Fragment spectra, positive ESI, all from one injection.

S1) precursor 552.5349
above 60% of base peak:
264.2684 [C18H34N+], 534.5253 [C35H68NO2+ (H2O lost)]
5-25%:
252.2683 [C17H34N+], 278.2837 [C19H36N+], 282.2779 [C18H36NO+], 516.5123 [C35H66NO+ (2 H2O lost)], 552.5367 [C35H70NO3+ (precursor)]
Annotation: [M+H]+ of Cer 18:1;O2/17:0, C35H69NO3 (rule-based lipid annotation). tR 7.1 min.

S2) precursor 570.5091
above 60% of base peak:
535.4736 [C34H63O4+ (H2O + NH3 lost)]
25-60%:
271.2266 [C16H31O3+], 299.2568 [C18H35O3+], 339.2900 [C21H39O3+], 570.5101 [C34H68NO5+ (precursor)]
5-25%:
311.2581 [C19H35O3+], 553.4834 [C34H65O5+ (NH3 lost)]
Annotation: Level 3: DG 31:1 | C34H64O5 | [M+NH4]+. tR 7.1 min.

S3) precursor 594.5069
above 60% of base peak:
325.2735 [C20H37O3+], 339.2903 [C21H39O3+], 559.4726 [C36H63O4+ (H2O + NH3 lost)], 594.5118 [C36H68NO5+ (precursor)]
5-25%:
285.2431 [C17H33O3+], 295.2265 [C18H31O3+], 299.2597, 309.2416 [C19H33O3+], 576.5541, 577.4845 [C36H65O5+ (NH3 lost)]
Annotation: [M+NH4]+ of DG 33:3, C36H64O5 (rule-based lipid annotation). tR 7.1 min.

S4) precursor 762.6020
above 60% of base peak:
762.5997 [C42H85NO8P+ (precursor)]
25-60%:
184.0725 [C5H15NO4P+]
5-25%:
760.1703
below 5%:
86.0973 [C5H12N+], 124.9996 [C2H6O4P+], 184.8556, 184.9613, 185.1675, 524.3710 [C26H55NO7P+]
Annotation: Fragments are those of a phosphatidylcholine. Mass fits PC 34:0, C42H84NO8P, as [M+H]+. tR 7.1 min.

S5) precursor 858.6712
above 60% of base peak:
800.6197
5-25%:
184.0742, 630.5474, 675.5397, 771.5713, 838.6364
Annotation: No annotation. tR 7.1 min.

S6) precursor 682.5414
above 60% of base peak:
682.5369 [C43H72NO5+ (precursor)]
25-60%:
337.2730 [C21H37O3+]
5-25%:
311.2343, 385.2762, 647.5044 [C43H67O4+ (H2O + NH3 lost)], 665.5138 [C43H69O5+ (NH3 lost)]
below 5%:
133.0975, 245.2223, 263.2374 [C18H31O+], 293.2237
Annotation: Fragments are those of a diacylglycerol. Mass fits DG 18:2_22:6, C43H68O5, as [M+NH4]+. tR 7.1 min.

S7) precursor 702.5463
above 60% of base peak:
702.5442 [C39H77NO7P+ (precursor)]
25-60%:
339.2903 [C21H39O3+]
5-25%:
311.2587 [C19H35O3+], 364.2592 [C18H39NO4P+], 392.2967, 561.5235 [C37H69O3+]
below 5%:
313.2740 [C19H37O3+], 390.2768 [C20H41NO4P+], 462.3009, 684.5395
Annotation: C39H77NO7P+; most likely C39H76NO7P as [M+H]+. No structure assigned. Likely class: Glycerophospholipids. Estimated probability 1.00. tR 7.1 min.

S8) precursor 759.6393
above 60% of base peak:
759.6365 [C43H88N2O6P+ (precursor)]
25-60%:
184.0733 [C5H15NO4P+]
5-25%:
618.5557 [C36H77NO4P+]
below 5%:
617.5508, 741.6338
Annotation: Fragments are those of a sphingomyelin. Mass fits SM 38:1;O2, C43H87N2O6P, as [M+H]+. tR 7.1 min.

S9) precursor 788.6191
above 60% of base peak:
788.6168 [C44H87NO8P+ (precursor)]
5-25%:
184.0728 [C5H15NO4P+], 786.1016
below 5%:
86.0978, 125.0000 [C2H6O4P+], 184.8571, 184.9621, 185.0671, 185.1686, 524.3739
Annotation: [M+H]+ of PC 36:1, C44H86NO8P (rule-based lipid annotation). tR 7.2 min.

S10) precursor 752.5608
above 60% of base peak:
752.5585 [C43H79NO7P+ (precursor)]
5-25%:
361.2729 [C23H37O3+], 363.2878 [C23H39O3+], 390.2762 [C20H41NO4P+], 611.5427
below 5%:
205.1977, 271.2402, 392.2935, 486.3041, 734.5488 [C43H77NO6P+ (H2O lost)]
Annotation: C43H79NO7P+; most likely C43H78NO7P as [M+H]+. No structure assigned. Likely class: Glycerophospholipids. Estimated probability 0.98. tR 7.2 min.

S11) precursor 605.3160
above 60% of base peak:
605.3166 [C33H51O6P2+ (precursor)]
5-25%:
223.0524 [C11H12O3P+], 271.2061 [C19H27O+], 279.1154, 335.1783 [C19H28O3P+]
below 5%:
215.1428 [C15H19O+], 297.1260, 343.0863, 493.1892, 549.2542
Annotation: Formula C33H50O6P2, ion [M+H]+. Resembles Bis (2,4-di-tert-butylphenyl) pentaerythritol diphosphite (CC(C)(C)c1ccc(OP2OCC3(CO2)COP(Oc2ccc(C(C)(C)C)cc2C(C)(C)C)OC3)c(C(C)(C)C)c1) but not peak for peak; possibly an isomer. tR 7.3 min.

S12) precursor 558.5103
above 60% of base peak:
285.2425 [C17H33O3+], 313.2739 [C19H37O3+], 523.4729 [C33H63O4+ (H2O + NH3 lost)]
5-25%:
541.4841 [C33H65O5+ (NH3 lost)], 558.5108 [C33H68NO5+ (precursor)]
Annotation: [M+NH4]+ of DG 14:0_16:0, C33H64O5 (rule-based lipid annotation). tR 7.3 min.

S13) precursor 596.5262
above 60% of base peak:
561.4879 [C36H65O4+ (H2O + NH3 lost)]
25-60%:
311.2585 [C19H35O3+], 325.2741 [C20H37O3+], 339.2891 [C21H39O3+], 596.5258 [C36H70NO5+ (precursor)]
5-25%:
297.2412 [C18H33O3+], 299.2563 [C18H35O3+], 337.2736 [C21H37O3+], 579.4980 [C36H67O5+ (NH3 lost)]
Annotation: Fragments are those of a diacylglycerol. Mass fits DG 33:2, C36H66O5, as [M+NH4]+. Sum composition; the individual chains are not resolved. tR 7.3 min.

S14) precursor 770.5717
above 60% of base peak:
629.5494 [C41H73O4+]
25-60%:
770.5693 [C43H81NO8P+ (precursor)]
5-25%:
341.3043 [C21H41O3+], 631.1976
below 5%:
332.2952 [C22H38NO+]
Annotation: Lipid: PE 38:3 (C43H80NO8P, [M+H]+). tR 7.3 min.

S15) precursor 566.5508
above 60% of base peak:
264.2686 [C18H34N+], 548.5402 [C36H70NO2+ (H2O lost)]
25-60%:
566.5525 [C36H72NO3+ (precursor)]
5-25%:
252.2684 [C17H34N+], 282.2784 [C18H36NO+], 530.5287 [C36H68NO+ (2 H2O lost)]
Annotation: Fragments are those of a ceramide. Mass fits Cer 18:1;O2/18:0, C36H71NO3, as [M+H]+. Double-bond positions are not determined. tR 7.4 min.

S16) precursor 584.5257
above 60% of base peak:
285.2424 [C17H33O3+], 339.2897 [C21H39O3+], 549.4876 [C35H65O4+ (H2O + NH3 lost)]
25-60%:
311.2582 [C19H35O3+], 313.2736 [C19H37O3+]
5-25%:
567.4999 [C35H67O5+ (NH3 lost)], 584.5256 [C35H70NO5+ (precursor)]
Annotation: Fragments are those of a diacylglycerol. Mass fits DG 32:1, C35H66O5, as [M+NH4]+. tR 7.4 min.

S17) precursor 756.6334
above 60% of base peak:
738.6263 [C44H84NO7+ (H2O lost)]
25-60%:
576.5717 [C38H74NO2+], 756.6313 [C44H86NO8+ (precursor)]
5-25%:
236.2363 [C16H30N+], 264.2678 [C18H34N+], 558.5621 [C38H72NO+], 594.5822 [C38H76NO3+], 615.5342
below 5%:
184.0727
Annotation: C44H86NO8+; most likely C44H85NO8 as [M+H]+. No structure assigned. Likely class: Sphingolipids. Estimated probability 0.98. tR 7.4 min.

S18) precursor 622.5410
above 60% of base peak:
587.5051 [C38H67O4+ (H2O + NH3 lost)], 622.5416 [C38H72NO5+ (precursor)]
25-60%:
325.2740 [C20H37O3+], 337.2746 [C21H37O3+]
5-25%:
311.2575 [C19H35O3+], 323.2582 [C20H35O3+], 339.2897 [C21H39O3+], 351.2893 [C22H39O3+], 605.5132 [C38H69O5+ (NH3 lost)]
below 5%:
299.2591 [C18H35O3+]
Annotation: diacylglycerol; DG 35:3; C38H68O5; [M+NH4]+. tR 7.4 min.

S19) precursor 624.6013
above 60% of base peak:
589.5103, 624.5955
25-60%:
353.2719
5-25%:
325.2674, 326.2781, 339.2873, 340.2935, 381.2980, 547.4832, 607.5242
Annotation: No annotation. tR 7.5 min.

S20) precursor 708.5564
above 60% of base peak:
708.5573 [C45H74NO5+ (precursor)]
25-60%:
363.2902 [C23H39O3+], 385.2723 [C25H37O3+]
5-25%:
673.5226, 691.5318 [C45H71O5+ (NH3 lost)]
below 5%:
205.1940 [C15H25+], 271.2409 [C20H31+], 289.2528 [C20H33O+], 293.2297, 311.2374 [C22H31O+]
Annotation: DG 20:3_22:6, C45H70O5, [M+NH4]+; diacylglycerol by its class-specific fragments. tR 7.5 min.

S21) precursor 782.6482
above 60% of base peak:
764.6397 [C46H86NO7+ (H2O lost)]
25-60%:
602.5867 [C40H76NO2+]
5-25%:
184.0724 [C9H12O4+•], 236.2362 [C16H30N+], 262.2531 [C18H32N+], 584.5793, 599.4983, 620.6019, 641.5513, 723.4946
Annotation: C46H88NO8+; most likely C46H87NO8 as [M+H]+. No structure assigned. Likely class: Sphingolipids. Estimated probability 0.97. tR 7.5 min.

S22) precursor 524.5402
above 60% of base peak:
524.5398 [C34H70NO2+ (precursor)]
25-60%:
268.2991 [C18H38N+], 506.5301 [C34H68NO+ (H2O lost)]
5-25%:
256.2632 [C16H34NO+], 286.3103 [C18H40NO+]
Annotation: C34H70NO2+; most likely C34H69NO2 as [M+H]+. No structure assigned. Estimated probability 0.99. tR 7.5 min.
Ranked candidates for C34H69NO2 [M+H]+: N-[(2S,3R)-3-hydroxyoctadecan-2-yl]hexadecanamide, CCCCCCCCCCCCCCCC(=O)NC(C)C(O)CCCCCCCCCCCCCCC 30%; not listed 70%

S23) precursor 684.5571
above 60% of base peak:
339.2894 [C21H39O3+]
25-60%:
385.2747 [C25H37O3+], 667.5308 [C43H71O5+ (NH3 lost)], 684.5563 [C43H74NO5+ (precursor)]
5-25%:
293.2269 [C22H29+], 311.2375 [C22H31O+], 649.5209 [C43H69O4+ (H2O + NH3 lost)]
Annotation: Level 3: DG 18:1_22:6 | C43H70O5 | [M+NH4]+. tR 7.5 min.

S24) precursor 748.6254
above 60% of base peak:
748.6167 [C42H87NO7P+ (precursor)]
25-60%:
607.5569
5-25%:
184.0726 [C5H15NO4P+]
below 5%:
605.5521 [C39H73O4+], 606.5566 [C35H77NO4P+]
Annotation: Lipid: PC O-34:0 (C42H86NO7P, [M+H]+). Sum composition; the individual chains are not resolved. tR 7.5 min.

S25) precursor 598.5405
above 60% of base peak:
563.5058 [C36H67O4+ (H2O + NH3 lost)]
25-60%:
299.2592 [C18H35O3+], 339.2910, 598.5424 [C36H72NO5+ (precursor)]
5-25%:
311.2588 [C19H35O3+], 327.2907 [C20H39O3+], 581.5144 [C36H69O5+ (NH3 lost)]
Annotation: Lipid: DG 33:1 (C36H68O5, [M+NH4]+). tR 7.6 min.

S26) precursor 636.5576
above 60% of base peak:
339.2900 [C21H39O3+], 601.5193 [C39H69O4+ (H2O + NH3 lost)], 636.5565 [C39H74NO5+ (precursor)]
25-60%:
337.2744 [C21H37O3+]
5-25%:
311.2587 [C19H35O3+], 365.3061 [C23H41O3+], 619.5287 [C39H71O5+ (NH3 lost)]
Annotation: diacylglycerol; DG 18:1_18:2; C39H70O5; [M+NH4]+. tR 7.6 min.

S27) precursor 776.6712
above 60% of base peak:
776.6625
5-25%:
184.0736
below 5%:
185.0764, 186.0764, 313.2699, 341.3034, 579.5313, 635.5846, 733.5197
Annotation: Unknown. tR 7.6 min.

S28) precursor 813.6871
above 60% of base peak:
813.6843 [C47H94N2O6P+ (precursor)]
25-60%:
184.0733 [C5H15NO4P+]
5-25%:
795.6763 [C47H92N2O5P+ (H2O lost)], 811.0892
below 5%:
125.0004 [C2H6O4P+], 184.8572, 184.9629, 185.0667, 185.1685
Annotation: SM 42:2;O2, C47H93N2O6P, [M+H]+; sphingomyelin by its class-specific fragments. tR 7.6 min.

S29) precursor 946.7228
above 60% of base peak:
604.6034 [C40H78NO2+], 928.7109 [C52H98NO12+ (H2O lost)], 946.7122 [C52H100NO13+ (precursor)]
5-25%:
264.2707, 586.5962, 622.6162, 766.6385 [C42H88NO10+]
Annotation: C52H100NO13+; most likely C52H99NO13 as [M+H]+. No structure assigned. Likely class: Sphingolipids. Estimated probability 1.00. tR 7.7 min.

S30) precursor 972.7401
above 60% of base peak:
630.6183 [C42H80NO2+], 954.7239 [C54H100NO12+ (H2O lost)], 972.7365 [C54H102NO13+ (precursor)]
5-25%:
264.2698, 612.6082 [C42H78NO+], 648.6228
below 5%:
792.6755
Annotation: C54H101NO13, seen as [M+H]+: Hex2Cer 18:1;O2/24:1. Class: dihexosylceramide. tR 7.7 min.

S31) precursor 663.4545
above 60% of base peak:
663.4537 [C42H64O4P+ (precursor)]
25-60%:
495.2664 [C30H40O4P+], 551.3290 [C34H48O4P+], 607.3921 [C38H56O4P+ (C4H8 lost)]
5-25%:
383.1389 [C22H24O4P+], 439.2049 [C26H32O4P+]
below 5%:
327.0776, 628.5393, 646.5454
Annotation: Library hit: Tris(2,4-di-tert-butylphenyl)phosphate; C42H63O4P; [M+H]+; CC(C)(C)c1ccc(OP(=O)(Oc2ccc(C(C)(C)C)cc2C(C)(C)C)Oc2ccc(C(C)(C)C)cc2C(C)(C)C)c(C(C)(C)C)c1. (Organic phosphoric acids and derivatives). tR 7.8 min.

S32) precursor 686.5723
above 60% of base peak:
339.2908 [C21H39O3+], 686.5739 [C43H76NO5+ (precursor)]
25-60%:
669.5449 [C43H73O5+ (NH3 lost)]
5-25%:
295.2441, 313.2527 [C22H33O+], 363.2911, 387.2878 [C25H39O3+], 651.5361 [C43H71O4+ (H2O + NH3 lost)]
Annotation: Fragments are those of a diacylglycerol. Mass fits DG 18:1_22:5, C43H72O5, as [M+NH4]+. tR 7.8 min.

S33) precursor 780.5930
above 60% of base peak:
780.5927 [C45H83NO7P+ (precursor)]
5-25%:
361.2758 [C26H35N+•], 420.3239, 639.5691 [C43H75O3+]
below 5%:
335.3332, 389.3001, 484.2824 [C25H43NO6P+], 597.4739, 721.4861, 762.5765 [C45H81NO6P+ (H2O lost)]
Annotation: C45H83NO7P+; most likely C45H82NO7P as [M+H]+. No structure assigned. Likely class: Glycerophospholipids. Estimated probability 1.00. tR 7.8 min.

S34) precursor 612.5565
above 60% of base peak:
313.2736 [C19H37O3+], 339.2892 [C21H39O3+], 577.5189 [C37H69O4+ (H2O + NH3 lost)]
5-25%:
595.5306 [C37H71O5+ (NH3 lost)], 612.5566 [C37H74NO5+ (precursor)]
below 5%:
265.2535 [C18H33O+]
Annotation: Lipid: DG 16:0_18:1 (C37H70O5, [M+NH4]+). tR 7.9 min.

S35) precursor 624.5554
above 60% of base peak:
589.5219
25-60%:
339.2907 [C21H39O3+], 624.5587 [C38H74NO5+ (precursor)]
5-25%:
313.2750 [C19H37O3+], 325.2747 [C20H37O3+], 327.2899 [C20H39O3+], 353.3043 [C22H41O3+], 607.5313 [C38H71O5+ (NH3 lost)]
below 5%:
337.2742 [C21H37O3+]
Annotation: DG 17:1_18:1, C38H70O5, [M+NH4]+; diacylglycerol by its class-specific fragments. tR 7.9 min.

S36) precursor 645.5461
above 60% of base peak:
645.5482 [C41H73O5+ (precursor)]
5-25%:
339.2890 [C21H39O3+], 627.5361 [C41H71O4+ (H2O lost)]
below 5%:
271.2430 [C20H31+], 289.2516 [C20H33O+], 311.2569 [C19H35O3+], 317.2826 [C22H37O+], 363.2891 [C23H39O3+], 391.3192 [C25H43O3+], 553.4976 [C38H65O2+ (C3H8O3 lost)]
Annotation: C41H73O5+; most likely C41H72O5 as [M+H]+. No structure assigned. Likely class: Glycerolipids. Estimated probability 0.99. tR 7.9 min.

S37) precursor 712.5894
above 60% of base peak:
712.5917 [C45H78NO5+ (precursor)]
25-60%:
339.2863, 677.5513 [C45H73O4+ (H2O + NH3 lost)], 695.5630 [C45H75O5+ (NH3 lost)]
5-25%:
389.3053 [C25H41O3+], 391.3250 [C28H41N+•], 413.3056 [C27H41O3+]
below 5%:
321.2588 [C24H33+], 365.3072, 439.3447
Annotation: DG 18:1_24:6, C45H74O5, [M+NH4]+; diacylglycerol by its class-specific fragments. tR 7.9 min.

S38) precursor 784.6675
above 60% of base peak:
766.6580 [C46H88NO7+ (H2O lost)]
25-60%:
604.6053 [C40H78NO2+], 784.6601 [C46H90NO8+ (precursor)]
5-25%:
184.0732 [C9H12O4+•], 236.2373 [C16H30N+], 264.2688 [C18H34N+], 586.5934 [C40H76NO+], 622.6113 [C40H80NO3+]
Annotation: C46H90NO8+; most likely C46H89NO8 as [M+H]+. No structure assigned. Likely class: Sphingolipids. Estimated probability 1.00. tR 7.9 min.

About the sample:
Sample origin: Homo sapiens
Material: cells
Treatment: BSA-oleic acid
Method: positive mode QTOF
Genotype: TM6SF2 wild type overexpression
Strain: HuH-7_Lok
Dose: 200 uM
Medium: delipidated serum DMEM
Time: 24 hours
Study: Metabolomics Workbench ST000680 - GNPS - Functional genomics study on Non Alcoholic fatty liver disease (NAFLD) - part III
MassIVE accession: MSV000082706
